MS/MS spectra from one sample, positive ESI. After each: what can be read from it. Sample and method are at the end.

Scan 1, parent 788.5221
91.054 (222)[C7H7+] 93.070 (201)[C7H9+] 95.085 (304)[C7H11+] 105.070 (157)[C8H9+] 109.101 (164)[C8H13+] 119.085 (164)[C9H11+] 121.101 (142)[C9H13+] 131.085 (146)[C10H11+] 184.073 (1000)[C5H15NO4P+] 647.502 (677)[C43H67O4+]
ID: Ion formula C45H75NO8P+; adduct and structure open. Estimated probability 1.00. Elutes at 49.3 min.

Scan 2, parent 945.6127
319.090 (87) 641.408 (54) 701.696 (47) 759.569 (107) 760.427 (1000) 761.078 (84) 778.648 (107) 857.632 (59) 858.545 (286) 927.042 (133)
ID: No confident match or formula. Elutes at 49.4 min.

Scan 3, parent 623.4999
91.054 (864)[C7H7+] 93.070 (558)[C7H9+] 95.085 (1000)[C7H11+] 105.070 (572)[C8H9+] 109.101 (566)[C8H13+] 117.070 (522)[C9H9+] 119.085 (537)[C9H11+] 131.085 (676)[C10H11+] 133.101 (302)[C10H13+] 145.101 (384)[C11H13+]
ID: Ion formula C41H67O4+; adduct and structure open. Estimated probability 0.98. Elutes at 51.9 min.

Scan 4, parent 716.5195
95.085 (637)[C7H11+] 97.101 (381)[C7H13+] 109.101 (393)[C8H13+] 121.101 (621)[C9H13+] 123.117 (237)[C9H15+] 135.117 (592)[C10H15+] 149.132 (260)[C11H17+] 184.073 (300)[C5H15NO4P+] 237.221 (249)[C16H29O+] 575.502 (1000)[C37H67O4+]
ID: Ion formula C39H75NO8P+; adduct and structure open. Estimated probability 1.00. Elutes at 52.6 min.

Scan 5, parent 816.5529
91.054 (375)[C7H7+] 93.070 (243)[C7H9+] 95.085 (303)[C7H11+] 105.070 (352)[C8H9+] 119.085 (456)[C9H11+] 133.101 (338)[C10H13+] 184.073 (572)[C5H15NO4P+] 203.179 (411)[C15H23+] 389.304 (849)[C25H41O3+] 675.533 (1000)[C45H71O4+]
ID: Ion formula C47H79NO8P+; adduct and structure open. Likely class: Glycerophospholipids. Estimated probability 1.00. Elutes at 52.9 min.

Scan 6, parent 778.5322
91.054 (229)[C7H7+] 93.070 (143)[C7H9+] 95.085 (284)[C7H11+] 105.070 (148)[C8H9+] 107.085 (134)[C8H11+] 109.101 (197)[C8H13+] 119.085 (209)[C9H11+] 131.085 (184)[C10H11+] 327.288 (254)[C20H39O3+] 637.517 (1000)[C42H69O4+]
ID: Ion formula C44H77NO8P+; adduct and structure open. Estimated probability 0.97. Elutes at 53.9 min.

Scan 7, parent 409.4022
95.085 (622)[C7H11+] 97.101 (403)[C7H13+] 103.075 (151)[C5H11O2+] 109.101 (447)[C8H13+] 111.117 (200)[C8H15+] 123.116 (277)[C9H15+] 135.116 (125)[C10H15+] 137.132 (127)[C10H17+] 355.356 (1000)[C23H47O2+ (C4H6 lost)] 409.403 (724)[C27H53O2+ (precursor)]
ID: Level 4: C27H52O2 | [M+H]+. Elutes at 56.0 min.

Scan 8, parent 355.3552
95.085 (573)[C7H11+] 97.101 (491)[C7H13+] 103.075 (1000)[C5H11O2+] 109.101 (350)[C8H13+] 117.091 (401)[C6H13O2+] 121.101 (373)[C9H13+] 135.117 (363)[C10H15+] 139.111 (286)[C9H15O+] 149.132 (362)[C11H17+] 355.356 (327)[C23H47O2+ (precursor)]
ID: Ion formula C23H47O2+; adduct and structure open. Estimated probability 0.99. Elutes at 56.1 min.

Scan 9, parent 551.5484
95.085 (81)[C7H11+] 109.101 (60)[C8H13+] 142.159 (1000)[C9H20N+] 172.169 (234)[C10H22NO+] 184.169 (486)[C11H22NO+] 313.321 (773)[C19H41N2O+] 368.388 (44)[C24H50NO+] 422.399 (868)[C27H52NO2+]
ID: Likely formula C35H70N2O2 ([M+H]+, ion C35H71N2O2+). Estimated probability 0.99. Elutes at 56.6 min.

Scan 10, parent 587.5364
93.070 (426)[C7H9+] 95.085 (1000)[C7H11+] 97.065 (233)[C6H9O+] 97.101 (296)[C7H13+] 107.085 (363)[C8H11+] 109.101 (567)[C8H13+] 119.085 (367)[C9H11+] 121.101 (553)[C9H13+] 133.101 (318)[C10H13+] 135.117 (370)[C10H15+]
ID: Ion formula probably C39H71O3+. Estimated probability 0.71. Elutes at 57.6 min.

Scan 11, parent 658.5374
91.054 (56)[C7H7+] 95.085 (105)[C7H11+] 109.101 (90)[C8H13+] 119.085 (59)[C9H11+] 131.085 (53)[C10H11+] 133.101 (50)[C10H13+] 257.247 (46)[C16H33O2+] 311.236 (53)[C22H31O+] 313.273 (1000)[C19H37O3+] 385.273 (115)[C25H37O3+]
ID: DG 16:0_22:6, C41H68O5, [M+NH4]+ (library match). Elutes at 57.8 min.

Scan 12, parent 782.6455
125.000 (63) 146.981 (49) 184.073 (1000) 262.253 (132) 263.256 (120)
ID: Unassigned. Elutes at 58.2 min.

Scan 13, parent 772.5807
95.085 (138)[C7H11+] 97.101 (67)[C7H13+] 109.101 (74)[C8H13+] 121.101 (91)[C9H13+] 135.117 (61)[C10H15+] 184.073 (150)[C5H15NO4P+] 265.253 (96)[C18H33O+] 293.284 (90)[C20H37O+] 308.331 (91)[C21H42N+] 631.565 (1000)[C41H75O4+]
ID: Ion formula C43H83NO8P+; adduct and structure open. Estimated probability 1.00. Elutes at 58.4 min.

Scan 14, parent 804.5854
95.086 (46)[C7H11+] 119.085 (45)[C9H11+] 131.085 (42)[C10H11+] 133.101 (47)[C10H13+] 184.073 (1000)[C5H15NO4P+] 185.077 (192) 186.077 (75) 294.315 (84)[C20H40N+] 392.291 (197)[C20H43NO4P+] 413.304 (733)
ID: Ion formula C47H83NO7P+; adduct and structure open. Estimated probability 0.98. Elutes at 58.6 min.

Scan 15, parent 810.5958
146.982 (201)[C2H5NaO4P+] 184.073 (1000) 207.998 (41)[C3H8NNaO6P+] 605.549 (79) 627.531 (134)
ID: Ion formula C44H86NNaO8P+; adduct and structure open. Estimated probability 0.95. Elutes at 59.0 min.

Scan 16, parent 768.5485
120.966 (512) 146.981 (324)[C2H5NaO4P+] 164.008 (932)[C2H8NNaO4P+] 236.237 (109)[C16H30N+] 264.268 (116)[C18H34N+] 341.304 (250)[C21H41O3+] 605.549 (687) 627.532 (1000)[C39H72NaO4+] 709.511 (216)[C39H75NaO7P+ (C2H5NO lost)] 725.506 (116)[C39H75NaO8P+ (C2H5N lost)]
ID: Ion formula C41H80NNaO8P+; adduct and structure open. Likely class: Glycerophospholipids. Estimated probability 0.97. Elutes at 59.2 min.

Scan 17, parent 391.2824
91.054 (134)[C7H7+] 93.070 (211)[C7H9+] 95.085 (227)[C7H11+] 105.070 (127)[C8H9+] 107.085 (135)[C8H11+] 121.101 (161)[C9H13+] 122.104 (118) 149.023 (1000)[C8H5O3+] 293.302 (374) 294.315 (162)
ID: Ion formula C24H39O4+; adduct and structure open. Estimated probability 0.99. Elutes at 59.7 min.

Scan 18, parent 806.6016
184.073 (1000)[C5H15NO4P+] 385.273 (77)[C25H37O3+] 386.276 (126) 387.279 (82) 389.304 (142)[C25H41O3+] 421.326 (41)
ID: Ion formula probably C47H85NO7P+. This ion alone may not settle the call. Estimated probability 0.55. Elutes at 59.8 min.

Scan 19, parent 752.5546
120.966 (701) 164.008 (1000)[C2H8NNaO4P+] 307.299 (450)[C21H39O+] 361.273 (446)[C23H37O3+] 389.304 (321)[C25H41O3+] 392.291 (241) 441.236 (312)[C21H39NaO6P+] 589.554 (262) 611.535 (249)[C39H72NaO3+] 709.513 (703)[C39H75NaO7P+ (C2H5N lost)]
ID: Ion formula C41H80NNaO7P+; adduct and structure open. This ion alone may not settle the call. Estimated probability 0.95. Elutes at 60.5 min.

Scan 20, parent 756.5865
95.085 (82)[C7H11+] 97.101 (49)[C7H13+] 109.101 (60)[C8H13+] 294.315 (80)[C20H40N+] 337.272 (75)[C21H37O3+] 365.304 (1000)[C23H41O3+] 367.320 (460)[C23H43O3+] 369.335 (132)[C23H45O3+] 390.275 (75)[C20H41NO4P+] 392.292 (189)[C20H43NO4P+]
ID: Likely formula C43H82NO7P ([M+H]+, ion C43H83NO7P+). Estimated probability 1.00. Elutes at 60.9 min.

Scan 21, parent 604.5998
252.268 (120)[C17H34N+] 264.268 (1000)[C18H34N+] 282.279 (180)[C18H36NO+]
ID: Ion formula C40H78NO2+; adduct and structure open. Likely class: Sphingolipids. Estimated probability 1.00. Elutes at 61.0 min.

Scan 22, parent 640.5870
95.085 (168)[C7H11+] 97.101 (95)[C7H13+] 109.101 (115)[C8H13+] 254.284 (153)[C17H36N+] 266.284 (916)[C18H36N+] 284.294 (1000)[C18H38NO+] 338.341 (48)[C22H44NO+] 356.352 (90)[C22H46NO2+] 604.601 (191) 622.611 (636)
ID: Ion formula C39H78NO5+; adduct and structure open. Estimated probability 0.98. Elutes at 61.1 min.

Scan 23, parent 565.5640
95.085 (131)[C7H11+] 109.101 (94)[C8H13+] 256.263 (1000)[C16H34NO+] 265.252 (103)[C18H33O+] 281.295 (87)[C18H37N2+] 282.278 (855)[C18H36NO+] 299.305 (170)[C18H39N2O+] 309.326 (102)[C20H41N2+] 310.310 (346)[C20H40NO+] 327.336 (126)[C20H43N2O+]
ID: Likely formula C36H72N2O2 ([M+H]+, ion C36H73N2O2+). Estimated probability 0.99. Elutes at 62.4 min.
Candidates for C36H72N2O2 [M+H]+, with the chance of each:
  CCCCCCCCCCCCCCCCCC(=O)NC(C)NC(=O)CCCCCCCCCCCCCCC (in silico): 0.17
  N-[1-(hexadecanoylamino)butyl]hexadecanamide, CCCCCCCCCCCCCCCC(=O)NC(CCC)NC(=O)CCCCCCCCCCCCCCC: 0.05
  not listed: 0.78

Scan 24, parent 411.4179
95.085 (416)[C7H11+] 97.101 (540)[C7H13+] 103.075 (772)[C5H11O2+] 117.091 (337)[C6H13O2+] 121.101 (355)[C9H13+] 125.096 (301)[C8H13O+] 135.116 (392)[C10H15+] 139.111 (329)[C9H15O+] 149.132 (378)[C11H17+] 411.418 (1000)[C27H55O2+ (precursor)]
ID: Ion formula C27H55O2+; adduct and structure open. Estimated probability 0.91. Elutes at 62.5 min.

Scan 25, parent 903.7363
95.085 (22)[C7H11+] 313.273 (37)[C19H37O3+] 327.229 (38)[C20H32NaO2+] 339.289 (28)[C21H39O3+] 577.519 (131)[C37H69O4+] 599.501 (175) 621.484 (151) 625.518 (48) 647.500 (155)[C41H68NaO4+] 903.739 (1000)[C57H100NaO6+ (precursor)]
ID: Likely formula C57H100O6 ([M+Na]+, ion C57H100NaO6+). Estimated probability 0.94. Elutes at 70.7 min.

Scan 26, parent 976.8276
91.054 (825)[C7H7+] 95.085 (1000)[C7H11+] 105.070 (720)[C8H9+] 109.101 (651)[C8H13+] 119.085 (884)[C9H11+] 121.101 (618)[C9H13+] 133.101 (730)[C10H13+] 203.179 (948)[C15H23+] 631.566 (798)[C41H75O4+] 655.566 (956)[C43H75O4+]
ID: Ion formula C63H110NO6+; adduct and structure open. Estimated probability 1.00. Elutes at 71.3 min.

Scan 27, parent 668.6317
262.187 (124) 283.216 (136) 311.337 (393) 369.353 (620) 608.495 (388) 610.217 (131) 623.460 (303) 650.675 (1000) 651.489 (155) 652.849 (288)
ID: Lipid: CE 18:1 (C45H78O2, [M+NH4]+). Elutes at 73.7 min.

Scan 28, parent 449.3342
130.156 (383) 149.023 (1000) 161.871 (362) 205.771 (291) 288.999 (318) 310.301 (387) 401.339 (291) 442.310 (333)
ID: No confident match or formula. Elutes at 79.0 min.

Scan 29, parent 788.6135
184.074 (1000)[C12H10NO+] 644.659 (99) 647.525 (186) 649.603 (124) 728.568 (207) 729.481 (70) 745.696 (335) 770.080 (80) 770.949 (83) 771.659 (327)
ID: phosphatidylcholine; PC 36:1; C44H86NO8P; [M+H]+. Elutes at 83.5 min.

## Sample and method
Sample origin: Mus musculus
Mass spectrometer: LTQ Orbitrap Velos
Run details: extract: MPLEx chloroform/methanol, lipid phase; treatment: mock (PBS); method: LC-MS/MS lipidomics, positive mode, C18 150 mm; strain: C57BL/6J; time: 6 days; material: brain cortex
Project: Mouse cortex lipidome response to West Nile Virus
Accession: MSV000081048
